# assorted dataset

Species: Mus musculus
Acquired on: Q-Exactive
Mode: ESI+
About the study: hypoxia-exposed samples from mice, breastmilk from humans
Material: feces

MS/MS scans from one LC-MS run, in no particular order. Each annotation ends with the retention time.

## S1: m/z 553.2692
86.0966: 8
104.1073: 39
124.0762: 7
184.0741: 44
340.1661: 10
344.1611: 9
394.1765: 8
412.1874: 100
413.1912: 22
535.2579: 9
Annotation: Formula C27H33FN8O4 ([M+H]+), rings plus double bonds: 15. No structure assigned. tR 4.6 min.
Peak formulas, by exact mass: 86.0966: C5H12N+ | 104.1073: C5H14NO+ | 124.0762: C7H10NO+ | 340.1661: C19H22N3O3+ | 344.1611: C18H22N3O4+ | 394.1765: C22H24N3O4+ | 412.1874: C20H24N6O4+• | 535.2579: C27H32FN8O3+ loss of H2O

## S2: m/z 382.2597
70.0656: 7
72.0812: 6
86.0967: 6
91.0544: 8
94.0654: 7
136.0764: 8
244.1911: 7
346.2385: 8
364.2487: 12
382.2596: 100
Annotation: Likely formula C21H35NO5 ([M+H]+, ion C21H36NO5+). tR 2.2 min.
Peak formulas, by exact mass: 70.0656: C4H8N+ | 72.0812: C4H10N+ | 86.0967: C5H12N+ | 91.0544: C7H7+ | 94.0654: C6H8N+ | 136.0764: C8H10NO+ | 244.1911: C13H26NO3+ | 346.2385: C21H32NO3+ loss of 2 H2O | 364.2487: C21H34NO4+ loss of H2O | 382.2596: C21H36NO5+ precursor

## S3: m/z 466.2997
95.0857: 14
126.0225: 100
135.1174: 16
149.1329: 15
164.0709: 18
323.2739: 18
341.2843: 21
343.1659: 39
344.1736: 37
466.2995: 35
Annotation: [M+H-H2O]+ of C26H45NO5S: Taurolithocholic acid, CC(CCC(=O)NCCS(=O)(=O)O)C1CCC2C3CCC4CC(O)CCC4(C)C3CCC12C, or an isomer much like it. Likely class: Steroids and steroid derivatives. tR 4.5 min.
Possible structures for C26H45NO5S [M+H-H2O]+ (probability): Taurolithocholic acid, CC(CCC(=O)NCCS(=O)(=O)O)C1CCC2C3CCC4CC(O)CCC4(C)C3CCC12C, p=0.10 | CC(CCC(=O)NCCS(=O)(=O)O)C1CCC2C3CCC4CC(O)CCC4(C)C3CC(C)C12, p=0.04 | something else, p=0.86
Peak formulas, by exact mass: 95.0857: C7H11+ | 126.0225: C2H8NO3S+ | 135.1174: C10H15+ | 149.1329: C11H17+ | 164.0709: C9H10NO2+ | 323.2739: C24H35+ | 341.2843: C24H37O+ | 466.2995: C26H44NO4S+ precursor

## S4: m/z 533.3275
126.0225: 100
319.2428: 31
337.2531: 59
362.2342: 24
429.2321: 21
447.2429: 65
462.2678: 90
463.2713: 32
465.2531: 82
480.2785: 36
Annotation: [M+NH4]+ of C26H45NO7S: Taurocholic acid, CC(CCC(=O)NCCS(=O)(=O)O)C1CCC2C3C(O)CC4CC(O)CCC4(C)C3CC(O)C12C, or an isomer much like it. Likely class: Steroids and steroid derivatives. tR 3.8 min.
Peak formulas, by exact mass: 126.0225: C2H8NO3S+ | 429.2321: C22H37O6S+ | 447.2429: C22H39O7S+ loss of C4H10N2 | 462.2678: C26H40NO4S+ loss of H9NO3 | 480.2785: C26H42NO5S+ loss of 2 H2O + NH3

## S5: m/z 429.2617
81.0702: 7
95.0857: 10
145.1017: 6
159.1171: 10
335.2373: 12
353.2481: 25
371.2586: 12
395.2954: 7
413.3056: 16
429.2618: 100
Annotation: Likely formula C24H38O5 ([M+Na]+, ion C24H38NaO5+). Likely class: Steroids and steroid derivatives. tR 3.9 min.
Possible structures for C24H38O5 [M+Na]+ (probability): 3alpha,6beta,7beta-Trihydroxy-5beta-chol-22-en-24-oic Acid, CC(C=CC(=O)O)C1CCC2C3C(O)C(O)C4CC(O)CCC4(C)C3CCC12C, p=0.09 | 7-Ketodeoxycholic acid, CC(CCC(=O)O)C1CCC2C3C(=O)CC4CC(O)CCC4(C)C3CC(O)C12C, p=0.09 | something else, p=0.82
Peak formulas, by exact mass: 81.0702: C6H9+ | 95.0857: C7H11+ | 145.1017: C11H13+ | 159.1171: C12H15+ | 335.2373: C24H31O+ loss of H7NaO4 | 353.2481: C24H33O2+ loss of H5NaO3 | 371.2586: C24H35O3+ loss of H3NaO2 | 429.2618: C24H38NaO5+ precursor

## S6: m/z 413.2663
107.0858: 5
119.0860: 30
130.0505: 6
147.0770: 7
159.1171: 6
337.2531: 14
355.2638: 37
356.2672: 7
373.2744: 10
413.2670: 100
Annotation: Ion formula C24H38NaO4+; adduct and structure open. Likely class: Steroids and steroid derivatives. tR 5.0 min.
Peak formulas, by exact mass: 107.0858: C8H11+ | 119.0860: C9H11+ | 159.1171: C12H15+ | 337.2531: C24H33O+ loss of H5NaO3 | 355.2638: C24H35O2+ loss of H3NaO2 | 373.2744: C24H37O3+ loss of HNaO | 413.2670: C24H38NaO4+ precursor

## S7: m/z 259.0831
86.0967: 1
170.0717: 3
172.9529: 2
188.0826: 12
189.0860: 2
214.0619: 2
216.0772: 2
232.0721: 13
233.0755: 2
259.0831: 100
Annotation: Likely formula C12H10N4O3 ([M+H]+, ion C12H11N4O3+). Likely class: Pteridines and derivatives. tR 1.9 min.
Possible structures for C12H10N4O3 [M+H]+ (probability): 11-hydroxylumichrome, Cc1cc2nc3[nH]c(=O)[nH]c(=O)c3nc2cc1CO, p=0.17 | 8-methoxy-7-methyl-1H-benzo[g]pteridine-2,4-dione, COc1cc2nc3[nH]c(=O)[nH]c(=O)c3nc2cc1C, p=0.04 | 8-(hydroxymethyl)-7-methyl-1H-benzo[g]pteridine-2,4-dione, Cc1cc2nc3c(=O)[nH]c(=O)nc-3[nH]c2cc1CO (in silico), p=0.03 | something else, p=0.76
Peak formulas, by exact mass: 170.0717: C10H8N3+ loss of C2H3NO3 | 188.0826: C10H10N3O+ loss of C2HNO2 | 214.0619: C11H8N3O2+ loss of CH3NO | 216.0772: C11H10N3O2+ loss of HNCO | 232.0721: C11H10N3O3+ loss of HCN | 259.0831: C12H11N4O3+ precursor

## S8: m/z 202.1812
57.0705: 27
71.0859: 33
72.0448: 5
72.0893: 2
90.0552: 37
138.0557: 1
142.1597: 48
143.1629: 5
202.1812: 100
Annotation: Likely formula C11H23NO2 ([M+H]+, ion C11H24NO2+). tR 2.7 min.
Peak formulas, by exact mass: 57.0705: C4H9+ | 71.0859: C5H11+ | 72.0448: C3H6NO+ | 90.0552: C3H8NO2+ | 142.1597: C9H20N+ loss of C2H4O2 | 202.1812: C11H24NO2+ precursor

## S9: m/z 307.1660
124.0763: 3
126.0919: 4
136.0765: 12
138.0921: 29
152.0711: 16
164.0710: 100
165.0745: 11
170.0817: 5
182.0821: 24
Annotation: Ion formula C16H23N2O4+; adduct and structure open. tR 2.5 min.
Peak formulas, by exact mass: 126.0919: C7H12NO+ | 136.0765: C8H10NO+ | 138.0921: C8H12NO+ | 152.0711: C8H10NO2+ | 164.0710: C9H10NO2+ | 170.0817: C8H12NO3+ | 182.0821: C9H12NO3+

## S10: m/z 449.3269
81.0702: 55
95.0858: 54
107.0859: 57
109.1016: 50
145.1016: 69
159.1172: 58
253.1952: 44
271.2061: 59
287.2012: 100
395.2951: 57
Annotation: Precursor ion composition C27H45O5+; no structure assigned. tR 3.3 min.
Peak formulas, by exact mass: 81.0702: C6H9+ | 95.0858: C7H11+ | 107.0859: C8H11+ | 109.1016: C8H13+ | 145.1016: C11H13+ | 159.1172: C12H15+ | 271.2061: C19H27O+ | 287.2012: C19H27O2+ | 395.2951: C27H39O2+ loss of 3 H2O

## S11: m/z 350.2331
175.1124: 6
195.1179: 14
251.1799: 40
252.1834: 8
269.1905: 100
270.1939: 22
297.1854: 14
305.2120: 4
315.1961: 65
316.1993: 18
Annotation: Ion formula C20H32NO4+; adduct and structure open. tR 4.0 min.
Peak formulas, by exact mass: 175.1124: C12H15O+ | 251.1799: C19H23+ loss of CH9NO4 | 269.1905: C19H25O+ loss of CH7NO3 | 297.1854: C20H25O2+ loss of 2 H2O + NH3 | 305.2120: C19H29O3+ loss of CH3NO | 315.1961: C20H27O3+ loss of H2O + NH3

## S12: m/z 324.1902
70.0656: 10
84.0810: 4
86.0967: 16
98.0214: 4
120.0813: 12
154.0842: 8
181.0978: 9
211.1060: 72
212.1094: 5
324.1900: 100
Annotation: Likely formula C14H27N3O4 ([M+Na]+, ion C14H27N3NaO4+). tR 2.2 min.
Peak formulas, by exact mass: 70.0656: C4H8N+ | 84.0810: C5H10N+ | 86.0967: C5H12N+ | 98.0214: C2H5NNaO2+ | 120.0813: C8H10N+ | 154.0842: C6H13NNaO2+ | 181.0978: C9H13N2O2+ | 211.1060: C8H16N2NaO3+ | 324.1900: C14H27N3NaO4+ precursor

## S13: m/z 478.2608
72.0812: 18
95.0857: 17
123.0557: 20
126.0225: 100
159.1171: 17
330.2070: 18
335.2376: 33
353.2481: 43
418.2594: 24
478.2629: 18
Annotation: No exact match. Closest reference: taurohyocholic acid, CC(CCC(=O)NCCS(=O)(=O)O)C1CCC2C3C(O)C(O)C4CC(O)CCC4(C)C3CCC12C ([M+H-2H2O]+ 480.2778), shifted by -2.0157 (-H2). That gives C26H40NO5S+. Treat the relationship as a lead only. tR 4.0 min.
Peak formulas, by exact mass: 95.0857: C7H11+ | 126.0225: C2H8NO3S+ | 159.1171: C12H15+ | 335.2376: C24H31O+ | 353.2481: C24H33O2+ | 478.2629: C26H40NO5S+ precursor

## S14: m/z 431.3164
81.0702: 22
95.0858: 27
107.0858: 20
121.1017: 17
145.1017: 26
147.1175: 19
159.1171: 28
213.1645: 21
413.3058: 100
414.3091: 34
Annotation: [M+H-2H2O]+ of C27H46O6: CC(CCCC(CO)C(=O)O)C1CCC2C3C(O)CC4CC(O)CCC4(C)C3CC(O)C12C, or an isomer much like it. tR 3.8 min.
Possible structures for C27H46O6 [M+H-2H2O]+ (probability): CC(CCCC(CO)C(=O)O)C1CCC2C3C(O)CC4CC(O)CCC4(C)C3CC(O)C12C, p=0.32 | CC(CCC(O)C(C)C(=O)O)C1CCC2C3C(O)CC4CC(O)CCC4(C)C3CC(O)C12C, p=0.07 | CC(CC(O)CC(C)C1CCC2C3C(O)CC4CC(O)CCC4(C)C3CC(O)C12C)C(=O)O, p=0.04 | something else, p=0.57
Peak formulas, by exact mass: 81.0702: C6H9+ | 95.0858: C7H11+ | 107.0858: C8H11+ | 121.1017: C9H13+ | 145.1017: C11H13+ | 147.1175: C11H15+ | 159.1171: C12H15+ | 213.1645: C16H21+ | 413.3058: C27H41O3+ loss of H2O

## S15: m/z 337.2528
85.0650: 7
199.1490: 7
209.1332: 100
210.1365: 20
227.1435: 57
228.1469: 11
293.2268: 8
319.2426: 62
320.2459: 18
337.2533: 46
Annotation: Tentative composition C24H33O+. tR 4.2 min.
Peak formulas, by exact mass: 85.0650: C5H9O+ | 199.1490: C15H19+ | 209.1332: C16H17+ | 227.1435: C16H19O+ | 293.2268: C22H29+ loss of C2H4O | 319.2426: C24H31+ loss of H2O | 337.2533: C24H33O+ precursor

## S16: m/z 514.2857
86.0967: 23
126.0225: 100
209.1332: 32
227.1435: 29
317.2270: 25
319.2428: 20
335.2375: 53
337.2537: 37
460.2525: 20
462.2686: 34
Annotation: Likely formula C26H43NO7S ([M+H]+, ion C26H44NO7S+). Likely class: Steroids and steroid derivatives. tR 2.8 min.
Possible structures for C26H43NO7S [M+H]+ (probability): 7-oxo-taurodeoxycholate, CC(CCC(=O)NCCS(=O)(=O)O)C1CCC2C3C(=O)CC4CC(O)CCC4(C)C3CC(O)C12C, p=0.11 | CC(CCC(=O)NCCS(=O)(=O)O)C1CCC2C3C(=O)C(O)C4CC(O)CCC4(C)C3CCC12C (in silico), p=0.06 | something else, p=0.83
Peak formulas, by exact mass: 86.0967: C5H12N+ | 126.0225: C2H8NO3S+ | 209.1332: C16H17+ | 227.1435: C16H19O+ | 317.2270: C24H29+ | 319.2428: C24H31+ | 335.2375: C24H31O+ | 337.2537: C24H33O+ | 460.2525: C26H38NO4S+ loss of 3 H2O

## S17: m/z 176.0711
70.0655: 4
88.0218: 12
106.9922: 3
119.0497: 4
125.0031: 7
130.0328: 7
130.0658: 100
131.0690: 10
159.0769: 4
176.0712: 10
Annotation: Likely formula C10H9NO2 ([M+H]+, ion C10H10NO2+). Likely class: Indoles and derivatives. tR 2.8 min.
Possible structures for C10H9NO2 [M+H]+ (probability): Indole-3-acetic acid, O=C(O)Cc1c[nH]c2ccccc12, p=0.37 | something else, p=0.63
Peak formulas, by exact mass: 119.0497: C8H7O+ loss of C2H3NO | 130.0658: C9H8N+ loss of CH2O2 | 176.0712: C10H10NO2+ precursor

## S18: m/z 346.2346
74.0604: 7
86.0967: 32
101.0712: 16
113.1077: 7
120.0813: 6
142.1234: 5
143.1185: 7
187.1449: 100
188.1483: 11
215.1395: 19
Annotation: Ion formula C16H32N3O5+; adduct and structure open. tR 2.1 min.
Peak formulas, by exact mass: 74.0604: C3H8NO+ | 86.0967: C5H12N+ | 101.0712: C4H9N2O+ | 113.1077: C6H13N2+ | 120.0813: C8H10N+ | 142.1234: C8H16NO+ | 143.1185: C7H15N2O+ | 187.1449: C9H19N2O2+ | 215.1395: C10H19N2O3+

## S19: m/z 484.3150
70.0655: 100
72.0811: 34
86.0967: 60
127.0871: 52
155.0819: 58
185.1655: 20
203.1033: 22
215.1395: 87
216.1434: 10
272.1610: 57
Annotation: Likely formula C23H41N5O6 ([M+H]+, ion C23H42N5O6+). tR 2.2 min.
Possible structures for C23H41N5O6 [M+H]+ (probability): CC(C)CC(NC(=O)C(N)C(C)C)C(=O)NCC(=O)N1CCCC1C(=O)NC(C(=O)O)C(C)C, p=0.47 | CCC(C)C(NC(=O)C(N)C(C)C)C(=O)NCC(=O)N1CCCC1C(=O)NC(C(=O)O)C(C)C (in silico), p=0.04 | CCC(C)C(N)C(=O)NC(C(=O)NCC(=O)N1CCCC1C(=O)NC(C(=O)O)C(C)C)C(C)C (in silico), p=0.04 | something else, p=0.45
Peak formulas, by exact mass: 70.0655: C4H8N+ | 72.0811: C4H10N+ | 86.0967: C5H12N+ | 127.0871: C6H11N2O+ | 155.0819: C7H11N2O2+ | 185.1655: C10H21N2O+ | 203.1033: C8H15N2O4+ | 215.1395: C10H19N2O3+ | 272.1610: C12H22N3O4+

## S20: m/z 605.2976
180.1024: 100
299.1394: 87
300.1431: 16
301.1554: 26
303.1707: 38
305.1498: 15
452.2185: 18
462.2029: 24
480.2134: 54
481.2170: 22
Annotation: Likely formula C33H40N4O7 ([M+H]+, ion C33H41N4O7+). Likely class: Tetrapyrroles and derivatives. tR 3.7 min.
Peak formulas, by exact mass: 180.1024: C10H14NO2+ | 299.1394: C17H19N2O3+ | 301.1554: C17H21N2O3+ | 303.1707: C17H23N2O3+ | 305.1498: C16H21N2O4+ | 452.2185: C25H30N3O5+ | 462.2029: C26H28N3O5+ | 480.2134: C26H30N3O6+

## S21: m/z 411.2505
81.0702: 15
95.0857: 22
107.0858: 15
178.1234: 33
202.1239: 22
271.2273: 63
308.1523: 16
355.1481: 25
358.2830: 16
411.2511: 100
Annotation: Ion formula C24H36NaO4+; adduct and structure open. Likely class: Steroids and steroid derivatives. This ion alone may not settle the call. tR 4.6 min.
Peak formulas, by exact mass: 81.0702: C6H9+ | 95.0857: C7H11+ | 107.0858: C8H11+ | 271.2273: C16H31O3+ | 411.2511: C24H36NaO4+ precursor

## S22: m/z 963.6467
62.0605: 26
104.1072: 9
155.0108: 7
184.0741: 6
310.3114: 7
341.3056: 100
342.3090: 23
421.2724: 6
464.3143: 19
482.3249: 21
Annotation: Ion formula C46H97N2O14P2+; adduct and structure open. Likely class: Glycerophospholipids. tR 5.4 min.
Peak formulas, by exact mass: 62.0605: C2H8NO+ | 104.1072: C5H14NO+ | 155.0108: C3H8O5P+ | 184.0741: C5H15NO4P+ | 310.3114: C20H40NO+ | 341.3056: C21H41O3+ | 464.3143: C23H47NO6P+ | 482.3249: C23H49NO7P+

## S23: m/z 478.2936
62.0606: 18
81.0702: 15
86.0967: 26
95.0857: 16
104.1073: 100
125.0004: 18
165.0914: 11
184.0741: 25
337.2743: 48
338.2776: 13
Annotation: Ion formula C23H45NO7P+; adduct and structure open. Likely class: Glycerophospholipids. tR 5.0 min.
Peak formulas, by exact mass: 62.0606: C2H8NO+ | 81.0702: C6H9+ | 86.0967: C5H12N+ | 95.0857: C7H11+ | 104.1073: C5H14NO+ | 125.0004: C2H6O4P+ | 165.0914: C10H13O2+ | 184.0741: C5H15NO4P+ | 337.2743: C21H37O3+

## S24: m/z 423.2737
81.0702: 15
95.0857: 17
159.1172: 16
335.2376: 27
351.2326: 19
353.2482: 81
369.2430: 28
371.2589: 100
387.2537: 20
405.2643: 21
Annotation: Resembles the [M+H]+ spectrum of a known compound (CC(CCC(=O)OCC=CCO)C1CCC2C3C(=O)C(O)C4CC(O)CCC4(C)C3CCC12C, m/z 477.3211); the precursor differs by -C4H6. Ion C24H39O6+, neutral C24H38O6. Treat the relationship as a lead only. tR 3.6 min.
Peak formulas, by exact mass: 81.0702: C6H9+ | 95.0857: C7H11+ | 159.1172: C12H15+ | 369.2430: C24H33O3+ loss of 3 H2O | 387.2537: C24H35O4+ loss of 2 H2O | 405.2643: C24H37O5+ loss of H2O

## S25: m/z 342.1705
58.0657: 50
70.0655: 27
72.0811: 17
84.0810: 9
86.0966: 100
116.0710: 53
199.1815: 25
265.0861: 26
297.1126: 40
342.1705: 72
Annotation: Ion formula C20H24NO4+; adduct and structure open. tR 2.1 min.
Peak formulas, by exact mass: 58.0657: C3H8N+ | 70.0655: C4H8N+ | 72.0811: C4H10N+ | 84.0810: C5H10N+ | 86.0966: C5H12N+ | 116.0710: C5H10NO2+ | 265.0861: C17H13O3+ loss of C3H11NO | 297.1126: C18H17O4+ loss of C2H7N | 342.1705: C20H24NO4+ precursor

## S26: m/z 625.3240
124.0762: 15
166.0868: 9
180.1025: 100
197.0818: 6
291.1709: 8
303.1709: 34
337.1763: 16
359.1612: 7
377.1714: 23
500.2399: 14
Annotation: Likely formula C33H44N4O8 ([M+H]+, ion C33H45N4O8+). Likely class: Tetrapyrroles and derivatives. tR 3.6 min.
Peak formulas, by exact mass: 124.0762: C7H10NO+ | 166.0868: C9H12NO2+ | 180.1025: C10H14NO2+ | 291.1709: C16H23N2O3+ | 303.1709: C17H23N2O3+ | 337.1763: C17H25N2O5+ | 359.1612: C19H23N2O5+ | 377.1714: C19H25N2O6+ | 500.2399: C26H34N3O7+

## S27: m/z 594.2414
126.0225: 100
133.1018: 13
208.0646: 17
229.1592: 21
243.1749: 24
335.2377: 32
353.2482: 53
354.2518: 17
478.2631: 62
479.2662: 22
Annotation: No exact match. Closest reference: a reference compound, CC(CCC(=O)NCCS(=O)(=O)O)C1CCC2C3CCC4CC(OS(=O)(=O)O)CCC4(C)C3CC(O)C12C ([M+H]+ 580.2609), shifted by +13.9793 (+O -H2). Formula C26H43NO10S2, [M+H]+. The link is tentative. tR 2.9 min.
Peak formulas, by exact mass: 126.0225: C2H8NO3S+ | 133.1018: C10H13+ | 208.0646: C7H14NO4S+ | 229.1592: C16H21O+ | 243.1749: C17H23O+ | 335.2377: C24H31O+ | 353.2482: C24H33O2+
